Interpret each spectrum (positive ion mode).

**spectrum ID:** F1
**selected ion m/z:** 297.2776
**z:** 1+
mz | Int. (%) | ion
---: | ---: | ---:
261.2587 | 33 | C19H33+ loss of 2 H2O
232.9282 | 41 | 
177.1641 | 32 | 
149.1330 | 42 | C11H17+
135.1168 | 84 | C10H15+
123.1167 | 31 | C9H15+
121.1014 | 65 | 
111.1170 | 32 | C8H15+
109.1012 | 49 | C8H13+
107.0852 | 52 | C8H11+
97.1011 | 63 | C7H13+
97.0648 | 29 | C6H9O+
95.0854 | 100 | C7H11+
93.0700 | 41 | C7H9+
85.1013 | 42 | C6H13+
83.0855 | 67 | C6H11+
81.0700 | 80 | C6H9+
71.0858 | 91 | C5H11+
69.0701 | 92 | C5H9+
67.0546 | 45 | C5H7+
57.0703 | 100 | C4H9+
55.0547 | 45 | C4H7+
END
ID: Ion formula C19H37O2+; adduct and structure open. Confidence 1.00. Eluted at 7.2 min.

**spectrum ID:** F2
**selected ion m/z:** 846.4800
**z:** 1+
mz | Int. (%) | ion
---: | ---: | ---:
409.3098 | 39 | 
173.1325 | 28 | C13H17+
171.1169 | 26 | C13H15+
159.1167 | 34 | C12H15+
147.1168 | 25 | C11H15+
145.1010 | 32 | C11H13+
135.1167 | 28 | C10H15+
133.1010 | 39 | 
133.0859 | 50 | 
131.0855 | 35 | C10H11+
121.1011 | 33 | 
119.0855 | 36 | C9H11+
107.0855 | 34 | C8H11+
105.0697 | 26 | C8H9+
95.0854 | 42 | C7H11+
93.0698 | 37 | C7H9+
91.0542 | 31 | C7H7+
89.0597 | 100 | 
87.0441 | 40 | C4H7O2+
81.0700 | 38 | C6H9+
79.0544 | 27 | C6H7+
67.0545 | 29 | C5H7+
END
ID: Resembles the [M+NH4]+ spectrum of Bayogenin-3-O-beta-D-Glucuronopyranoside-28-O-beta-D-glucopyranosyl ester (CC1(C)CCC2(C(=O)OC3OC(CO)C(O)C(O)C3O)CCC3(C)C(=CCC4C5(C)CC(O)C(OC6OC(C(=O)O)C(O)C(O)C6O)C(C)(CO)C5CCC43C)C2C1, m/z 844.4689); the precursor differs by +H2. Ion C42H72NO16+, neutral C42H68O16. The formula is firmer than the structure. Eluted at 7.2 min.

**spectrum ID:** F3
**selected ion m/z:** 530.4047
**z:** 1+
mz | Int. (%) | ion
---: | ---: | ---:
447.3459 | 9 | C28H47O4+ loss of CH9NO3
335.2576 | 11 | 
315.1800 | 15 | C16H27O6+
291.2312 | 43 | C19H31O2+
283.1896 | 9 | C16H27O4+
247.2053 | 59 | C17H27O+
209.1170 | 12 | C12H17O3+
165.0909 | 24 | C10H13O2+
163.1117 | 11 | C11H15O+
149.0960 | 11 | C10H13O+
147.0803 | 18 | C10H11O+
135.0802 | 12 | C9H11O+
133.0858 | 58 | 
131.0701 | 19 | C6H11O3+
121.0647 | 44 | C8H9O+
117.0545 | 22 | C5H9O3+
89.0596 | 91 | 
87.0440 | 42 | C4H7O2+
85.1012 | 60 | C6H13+
73.0649 | 11 | C4H9O+
71.0857 | 100 | C5H11+
57.0703 | 44 | C4H9+
END
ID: Likely formula C29H52O7 ([M+NH4]+, ion C29H56NO7+). Confidence 0.98. Eluted at 7.2 min.
Ranked candidates for C29H52O7 [M+NH4]+: CCCCCCCCCc1ccc(OCCOCCOCCOCCOCCOCCOCC)cc1, p=0.06; CCCCCCCCCCCc1ccc(OCCOCCOCCOCCOCCOCCO)cc1 (in silico), p=0.05; none of these, p=0.89

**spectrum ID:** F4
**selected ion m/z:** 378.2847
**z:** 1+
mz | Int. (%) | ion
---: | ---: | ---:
349.3210 | 1 | 
255.2314 | 17 | C16H31O2+
228.2036 | 12 | 
227.2005 | 100 | C14H27O2+
133.0855 | 1 | 
121.1010 | 1 | 
109.1012 | 1 | 
95.0855 | 5 | C7H11+
89.0598 | 3 | 
85.1013 | 1 | 
83.0856 | 2 | 
81.0700 | 3 | 
73.0650 | 1 | 
71.0858 | 2 | 
71.0493 | 1 | 
69.0703 | 1 | 
67.0546 | 1 | 
57.0704 | 4 | C4H9+
END
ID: Likely formula C19H36O6 ([M+NH4]+, ion C19H40NO6+). Confidence 0.93. Eluted at 7.3 min.
Ranked candidates for C19H36O6 [M+NH4]+: 3-[2-(2-dodecanoyloxyethoxy)ethoxy]propanoic acid, CCCCCCCCCCCC(=O)OCCOCCOCCC(=O)O, p=0.33; 2-[2-(2-methoxy-2-oxoethoxy)ethoxy]ethyl dodecanoate, CCCCCCCCCCCC(=O)OCCOCCOCC(=O)OC, p=0.13; none of these, p=0.54

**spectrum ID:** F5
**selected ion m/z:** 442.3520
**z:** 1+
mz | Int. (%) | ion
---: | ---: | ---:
299.1833 | 16 | 
291.2309 | 17 | 
263.1635 | 11 | 
247.2052 | 53 | 
227.1275 | 18 | C12H19O4+
209.1172 | 21 | C12H17O3+
195.1378 | 19 | C12H19O2+
175.1116 | 19 | C12H15O+
165.0909 | 27 | C10H13O2+
147.0802 | 11 | C10H11O+
135.0804 | 12 | C9H11O+
133.0858 | 50 | 
121.0647 | 69 | C8H9O+
119.0491 | 7 | C8H7O+
117.0545 | 27 | C5H9O3+
93.0698 | 8 | C7H9+
89.0597 | 43 | 
87.0441 | 36 | C4H7O2+
85.1012 | 61 | C6H13+
71.0857 | 100 | C5H11+
59.0495 | 7 | C3H7O+
57.0703 | 49 | C4H9+
END
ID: Likely formula C25H44O5 ([M+NH4]+, ion C25H48NO5+). Confidence 0.96. Eluted at 7.3 min.

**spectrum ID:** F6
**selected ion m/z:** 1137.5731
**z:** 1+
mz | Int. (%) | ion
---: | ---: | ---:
185.1324 | 33 | C14H17+
173.1325 | 28 | C13H17+
169.1017 | 30 | C13H13+
157.1012 | 31 | C12H13+
147.1166 | 34 | C11H15+
145.1014 | 40 | C11H13+
133.1012 | 49 | 
133.0861 | 61 | 
131.0853 | 72 | C10H11+
129.0697 | 38 | C10H9+
119.0853 | 50 | C9H11+
117.0697 | 44 | C9H9+
107.0853 | 49 | C8H11+
105.0699 | 55 | C8H9+
95.0853 | 57 | C7H11+
93.0699 | 81 | C7H9+
91.0542 | 82 | C7H7+
89.0596 | 100 | C4H9O2+
87.0441 | 69 | C4H7O2+
81.0698 | 46 | C6H9+
79.0544 | 75 | C6H7+
67.0544 | 54 | C5H7+
END
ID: Level 4: C54H88O25 | [M+H]+. Eluted at 7.6 min.

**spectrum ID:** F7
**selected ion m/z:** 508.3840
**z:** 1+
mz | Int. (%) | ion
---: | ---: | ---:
389.3051 | 1 | 
387.2870 | 1 | 
283.2630 | 6 | C18H35O2+
227.2006 | 2 | 
199.1690 | 26 | C12H23O2+
172.1414 | 4 | 
171.1378 | 100 | C10H19O2+
143.1066 | 24 | C8H15O2+
133.0858 | 3 | 
109.1013 | 3 | 
95.0854 | 3 | 
93.0699 | 1 | 
89.0595 | 5 | C4H9O2+
81.0700 | 3 | 
71.0857 | 4 | 
69.0703 | 2 | 
57.0704 | 5 | C4H9+
END
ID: Likely formula C26H50O8 ([M+NH4]+, ion C26H54NO8+). Confidence 0.97. Eluted at 7.7 min.
Ranked candidates for C26H50O8 [M+NH4]+: CCCCCCCCCC(=O)OCCOCCOCCOCCOCCOC(=O)CCCCC, p=0.27; CCCCCCCCCCCCCCCC(=O)OCCOCCOCCOCCOCC(=O)O, p=0.19; CCCCCCCC(=O)OCCOCCOCCOCCOCCOC(=O)CCCCCCC, p=0.06; none of these, p=0.48

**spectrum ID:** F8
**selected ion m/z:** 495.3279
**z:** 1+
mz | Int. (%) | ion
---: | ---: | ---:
495.3300 | 100 | precursor
436.3131 | 4 | 
435.3100 | 37 | C26H43O5+ loss of H5NaO2
379.2477 | 4 | 
376.2913 | 3 | 
375.2874 | 18 | C22H40NaO3+
319.2254 | 4 | C18H32NaO3+
237.2221 | 3 | C16H29O+
135.1169 | 4 | C10H15+
121.1012 | 5 | 
109.1012 | 5 | C8H13+
107.0857 | 3 | C8H11+
104.1072 | 2 | 
95.0854 | 9 | C7H11+
93.0699 | 4 | C7H9+
89.0598 | 4 | 
85.1012 | 2 | C6H13+
81.0701 | 8 | C6H9+
71.0858 | 3 | C5H11+
71.0495 | 5 | C4H7O+
67.0546 | 4 | C5H7+
57.0703 | 6 | C4H9+
END
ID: Likely formula C26H48O7 ([M+Na]+, ion C26H48NaO7+). Confidence 0.98. Eluted at 7.7 min.

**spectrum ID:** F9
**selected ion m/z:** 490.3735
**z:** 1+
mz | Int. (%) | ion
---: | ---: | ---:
339.2526 | 34 | 
297.2411 | 36 | C18H33O3+
283.2626 | 40 | C18H35O2+
279.2312 | 43 | 
237.2209 | 87 | C16H29O+
219.2106 | 43 | C16H27+
163.1480 | 24 | C12H19+
149.1324 | 35 | C11H17+
137.1323 | 35 | C10H17+
135.1166 | 65 | C10H15+
123.1166 | 68 | C9H15+
121.1011 | 68 | 
109.1011 | 62 | C8H13+
107.0855 | 24 | C8H11+
97.1010 | 22 | C7H13+
95.0854 | 91 | C7H11+
93.0697 | 22 | C7H9+
89.0597 | 26 | 
83.0856 | 23 | C6H11+
81.0700 | 100 | C6H9+
71.0493 | 37 | C4H7O+
67.0544 | 41 | C5H7+
END
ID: Likely formula C26H48O7 ([M+NH4]+, ion C26H52NO7+). Confidence 0.96. Eluted at 7.7 min.

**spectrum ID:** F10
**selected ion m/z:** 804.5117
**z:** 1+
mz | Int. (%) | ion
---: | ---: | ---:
367.3361 | 60 | C27H43+
175.1476 | 27 | C13H19+
161.1322 | 29 | C12H17+
149.1325 | 37 | C11H17+
147.1168 | 36 | C11H15+
145.1012 | 29 | C11H13+
135.1166 | 49 | C10H15+
133.1010 | 44 | 
133.0858 | 52 | 
123.1167 | 30 | C9H15+
121.1011 | 65 | 
119.0854 | 35 | C9H11+
109.1011 | 46 | C8H13+
107.0854 | 41 | C8H11+
105.0698 | 30 | C8H9+
95.0854 | 76 | C7H11+
93.0698 | 43 | C7H9+
89.0596 | 100 | C4H9O2+
87.0440 | 48 | C4H7O2+
81.0700 | 74 | C6H9+
79.0543 | 31 | C6H7+
67.0545 | 34 | C5H7+
END
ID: Formula only (level 4): C41H70O14, [M+NH4]+. Eluted at 7.7 min.

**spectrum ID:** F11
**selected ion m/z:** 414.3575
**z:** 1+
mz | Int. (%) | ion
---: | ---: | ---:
414.3578 | 44 | precursor
355.2847 | 5 | C21H39O4+ loss of C3H9N
144.1017 | 3 | 
133.0858 | 4 | 
109.1016 | 2 | 
97.1011 | 2 | 
95.0855 | 3 | 
89.0597 | 8 | 
86.0319 | 2 | 
85.0284 | 100 | C4H5O2+
83.0857 | 1 | 
81.0700 | 2 | 
71.0857 | 2 | 
67.0546 | 1 | 
60.0812 | 11 | C3H10N+
57.0702 | 2 | 
END
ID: Level 3: CAR 17:0 | C24H47NO4 | [M+H]+. The spectrum gives chain length, not branching or attachment site. Eluted at 7.9 min.

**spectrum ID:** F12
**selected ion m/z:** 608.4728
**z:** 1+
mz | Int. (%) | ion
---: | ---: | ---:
310.2809 | 9 | 
309.2779 | 100 | C20H37O2+
287.2724 | 2 | 
199.1691 | 3 | 
177.1120 | 3 | 
171.1380 | 4 | C10H19O2+
135.1167 | 2 | 
133.0858 | 11 | 
121.1012 | 2 | 
115.0753 | 3 | 
109.1011 | 3 | 
97.1011 | 3 | 
95.0855 | 6 | C7H11+
93.0698 | 2 | 
89.0597 | 19 | 
87.0440 | 3 | 
83.0857 | 3 | 
81.0699 | 6 | C6H9+
71.0858 | 3 | 
69.0702 | 4 | C5H9+
67.0545 | 4 | 
57.0703 | 4 | 
END
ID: Likely formula C32H62O9 ([M+NH4]+, ion C32H66NO9+). Class: Fatty Acyls. Confidence 0.95. Eluted at 8.1 min.
Ranked candidates for C32H62O9 [M+NH4]+: CCCCCCCCC=CCCCCCCCC(=O)OCCOCCOCCOCCOCCOCCOCCO (in silico), p=0.17; none of these, p=0.83

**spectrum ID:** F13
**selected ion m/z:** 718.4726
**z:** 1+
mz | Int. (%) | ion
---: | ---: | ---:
401.3402 | 33 | C27H45O2+
341.3202 | 100 | C25H41+
189.1634 | 26 | C14H21+
175.1479 | 30 | C13H19+
161.1323 | 32 | C12H17+
149.1325 | 30 | C11H17+
147.1167 | 35 | C11H15+
135.1167 | 45 | C10H15+
133.1011 | 38 | 
131.0854 | 25 | C10H11+
123.1168 | 28 | C9H15+
121.1011 | 64 | 
119.0855 | 36 | C9H11+
109.1012 | 53 | C8H13+
107.0855 | 36 | C8H11+
105.0698 | 35 | C8H9+
95.0854 | 84 | C7H11+
93.0698 | 49 | C7H9+
91.0541 | 27 | C7H7+
89.0597 | 43 | C4H9O2+
81.0699 | 70 | C6H9+
67.0545 | 46 | C5H7+
END
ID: Formula C37H64O12 ([M+NH4]+), rings plus double bonds: 6. No structure assigned. Eluted at 8.1 min.

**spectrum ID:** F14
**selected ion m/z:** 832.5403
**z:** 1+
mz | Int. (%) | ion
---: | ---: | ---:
455.3874 | 26 | 
395.3666 | 73 | 
175.1479 | 32 | C13H19+
163.1479 | 31 | C12H19+
161.1324 | 36 | C12H17+
149.1323 | 52 | C11H17+
147.1166 | 34 | C11H15+
145.1011 | 28 | C11H13+
135.1167 | 60 | C10H15+
133.1008 | 40 | 
133.0857 | 50 | 
123.1167 | 32 | C9H15+
121.1010 | 77 | 
119.0854 | 36 | C9H11+
109.1010 | 49 | C8H13+
107.0854 | 45 | C8H11+
95.0854 | 100 | C7H11+
93.0698 | 53 | C7H9+
89.0596 | 86 | 
81.0699 | 89 | C6H9+
71.0857 | 27 | C5H11+
67.0545 | 46 | C5H7+
END
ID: Level 3: related to the [M+NH4]+ ion of 26-(Hexopyranosyloxy)-1,21-dihydroxy-9,19-cyclolanost-24-en-3-yl hexopyranoside, CC(=CCCC(CO)C1CCC2(C)C3CCC4C(C)(C)C(OC5OC(CO)C(O)C(O)C5O)CC(O)C45CC35CCC12C)COC1OC(CO)C(O)C(O)C1O, with +CH4 (+16.0313 Da). Formula C43H74O14, [M+NH4]+. The formula is firmer than the structure. Eluted at 8.1 min.

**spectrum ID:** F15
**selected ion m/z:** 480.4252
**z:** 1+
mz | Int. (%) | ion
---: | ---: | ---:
464.4023 | 1 | 
463.4006 | 14 | C26H55O6+ loss of NH3
447.3437 | 1 | 
313.3064 | 1 | 
239.1487 | 18 | C10H23O6+
195.1222 | 1 | 
177.1123 | 10 | 
151.0964 | 4 | C6H15O4+
133.0859 | 51 | 
111.1165 | 2 | 
107.0703 | 3 | 
99.1168 | 2 | 
97.1009 | 6 | C7H13+
89.0597 | 100 | 
85.1012 | 19 | C6H13+
83.0856 | 4 | 
73.0649 | 4 | C4H9O+
71.0857 | 25 | C5H11+
69.0700 | 2 | 
59.0496 | 1 | 
57.0703 | 18 | C4H9+
55.0547 | 1 | 
END
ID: Likely formula C26H54O6 ([M+NH4]+, ion C26H58NO6+). Class: Organooxygen compounds. Confidence 0.99. Eluted at 8.4 min.
Ranked candidates for C26H54O6 [M+NH4]+: 2-[2-[2-[2-(2-hexadecoxyethoxy)ethoxy]ethoxy]ethoxy]ethanol, CCCCCCCCCCCCCCCCOCCOCCOCCOCCOCCO, p=0.48; none of these, p=0.52

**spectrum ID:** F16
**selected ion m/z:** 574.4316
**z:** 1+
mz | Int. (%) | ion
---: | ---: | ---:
377.3398 | 16 | C25H45O2+
317.3201 | 68 | C23H41+
177.1636 | 11 | C13H21+
165.1636 | 11 | C12H21+
163.1481 | 13 | C12H19+
151.1480 | 20 | C11H19+
149.1326 | 13 | C11H17+
137.1325 | 30 | C10H17+
135.1169 | 29 | C10H15+
123.1168 | 52 | C9H15+
121.1013 | 27 | 
111.1169 | 24 | C8H15+
109.1012 | 80 | C8H13+
97.1012 | 48 | C7H13+
95.0856 | 100 | C7H11+
93.0698 | 10 | C7H9+
83.0856 | 36 | C6H11+
81.0700 | 86 | C6H9+
69.0702 | 27 | C5H9+
67.0546 | 37 | C5H7+
57.0704 | 12 | C4H9+
55.0547 | 13 | C4H7+
END
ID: Likely formula C31H56O8 ([M+NH4]+, ion C31H60NO8+). Confidence 0.99. Eluted at 8.5 min.

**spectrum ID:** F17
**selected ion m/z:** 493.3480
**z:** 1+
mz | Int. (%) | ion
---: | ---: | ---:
493.3498 | 100 | precursor
434.3320 | 7 | 
433.3296 | 49 | C25H46NaO4+ loss of C2H4O2
373.3075 | 12 | C23H42NaO2+
312.2970 | 5 | 
311.2928 | 17 | 
123.1166 | 1 | 
103.0389 | 1 | 
83.0857 | 1 | 
83.0106 | 2 | C2H4NaO2+
81.0058 | 1 | 
70.0279 | 1 | 
69.9090 | 1 | 
69.0704 | 1 | 
67.0548 | 1 | 
57.0703 | 1 | 
END
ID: Likely formula C27H50O6 ([M+Na]+, ion C27H50NaO6+). Confidence 0.99. Eluted at 8.6 min.

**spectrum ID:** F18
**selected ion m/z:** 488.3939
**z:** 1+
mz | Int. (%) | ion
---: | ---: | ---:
351.3251 | 10 | C23H43O2+
291.3036 | 38 | C21H39+
165.1638 | 10 | C12H21+
151.1483 | 27 | C11H19+
137.1323 | 34 | C10H17+
125.1328 | 7 | C9H17+
123.1169 | 48 | C9H15+
111.1167 | 31 | C8H15+
109.1012 | 85 | C8H13+
97.1012 | 76 | C7H13+
95.0854 | 100 | C7H11+
92.9382 | 5 | 
83.0856 | 47 | C6H11+
81.0700 | 80 | C6H9+
73.0288 | 4 | C3H5O2+
69.0702 | 41 | C5H9+
67.0546 | 41 | C5H7+
57.0703 | 10 | C4H9+
55.0548 | 8 | C4H7+
54.8941 | 4 | 
END
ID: Likely formula C27H50O6 ([M+NH4]+, ion C27H54NO6+). Confidence 0.98. Eluted at 8.9 min.

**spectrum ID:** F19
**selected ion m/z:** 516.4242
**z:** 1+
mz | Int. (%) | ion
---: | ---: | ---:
447.3487 | 7 | 
319.3340 | 5 | 
283.2622 | 35 | C18H35O2+
199.1331 | 20 | C11H19O3+
165.1639 | 7 | C12H21+
151.1484 | 7 | C11H19+
139.1481 | 15 | C10H19+
137.1323 | 14 | C10H17+
125.1325 | 26 | C9H17+
123.1167 | 31 | C9H15+
111.1167 | 53 | C8H15+
109.1011 | 27 | C8H13+
97.1012 | 100 | C7H13+
95.0855 | 50 | C7H11+
85.1014 | 8 | C6H13+
83.0856 | 63 | C6H11+
81.0699 | 42 | C6H9+
71.0857 | 8 | C5H11+
69.0703 | 46 | C5H9+
67.0547 | 6 | C5H7+
57.0703 | 19 | C4H9+
55.0548 | 7 | C4H7+
END
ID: Likely formula C29H54O6 ([M+NH4]+, ion C29H58NO6+). Confidence 0.99. Eluted at 9.0 min.

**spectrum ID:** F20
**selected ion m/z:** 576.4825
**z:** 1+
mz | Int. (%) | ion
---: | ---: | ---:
284.2664 | 1 | 
283.2624 | 21 | C18H35O2+
255.2317 | 13 | C16H31O2+
228.2043 | 7 | 
227.2006 | 100 | C14H27O2+
199.1690 | 10 | C12H23O2+
171.1380 | 21 | C10H19O2+
85.1009 | 1 | 
57.0702 | 1 | 
END
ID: Ion formula C32H66NO7+; adduct and structure open. Class: Glycerolipids. Confidence 0.98. Eluted at 9.5 min.

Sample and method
Source: Homo sapiens
Mass spectrometer: Q Exactive
Study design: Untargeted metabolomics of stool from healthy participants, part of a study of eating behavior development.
Method: C18 RP-UHPLC, Q Exactive, positive mode
Clinical group: healthy
Material: stool
Extract: ethanol-water (9:1)
Title: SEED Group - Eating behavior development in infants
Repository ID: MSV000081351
